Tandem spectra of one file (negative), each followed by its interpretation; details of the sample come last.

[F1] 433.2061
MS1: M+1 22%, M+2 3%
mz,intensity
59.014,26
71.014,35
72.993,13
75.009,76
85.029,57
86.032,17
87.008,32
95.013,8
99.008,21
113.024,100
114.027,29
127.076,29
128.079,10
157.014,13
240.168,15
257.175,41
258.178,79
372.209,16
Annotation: Likely formula C20H34O10 ([M-H]-, ion C20H33O10-). Estimated probability 0.96. Retention 421 s. Collision energy 35.
Peaks: 59.014: C2H3O2-; 71.014: C3H3O2-; 72.993: C2HO3-; 75.009: C2H3O3-; 85.029: C4H5O2-; 87.008: C3H3O3-; 95.013: C5H3O2-; 99.008: C4H3O3-; 113.024: C5H5O3-; 127.076: C7H11O2-; 157.014: C6H5O5-; 257.175: C14H25O4-

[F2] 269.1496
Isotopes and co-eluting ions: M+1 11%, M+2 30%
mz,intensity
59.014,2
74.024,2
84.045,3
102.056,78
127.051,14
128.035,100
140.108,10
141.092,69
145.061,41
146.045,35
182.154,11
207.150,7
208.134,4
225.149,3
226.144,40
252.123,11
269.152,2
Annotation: Ion formula C13H21N2O4-; adduct and structure open. Likely class: Carboxylic acids and derivatives. Estimated probability 0.99. Retention 422 s. Collision energy 35.
Peaks: 102.056: C4H8NO2-; 127.051: C5H7N2O2-; 128.035: C5H6NO3-; 140.108: C8H14NO-; 141.092: C8H13O2-; 145.061: C5H9N2O3-; 146.045: C5H8NO4-; 182.154: C11H20NO- (loss of C2HNO3); 207.150: C12H19N2O- (loss of CH2O3); 208.134: C12H18NO2- (loss of CH3NO2); 226.144: C12H20NO3- (loss of HNCO); 252.123: C13H18NO4- (loss of NH3); 269.152: C13H21N2O4- precursor

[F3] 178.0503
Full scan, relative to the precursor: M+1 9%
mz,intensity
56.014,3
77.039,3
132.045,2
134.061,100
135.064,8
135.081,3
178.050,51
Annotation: Ion formula C9H8NO3-; adduct and structure open. Estimated probability 1.00. Retention 422 s. Collision energy 35.
Peaks: 134.061: C8H8NO- (loss of CO2); 178.050: C9H8NO3- precursor

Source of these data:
Mass spectrometer: Thermo Orbitrap Exploris 480
Run type: pooled QC
Run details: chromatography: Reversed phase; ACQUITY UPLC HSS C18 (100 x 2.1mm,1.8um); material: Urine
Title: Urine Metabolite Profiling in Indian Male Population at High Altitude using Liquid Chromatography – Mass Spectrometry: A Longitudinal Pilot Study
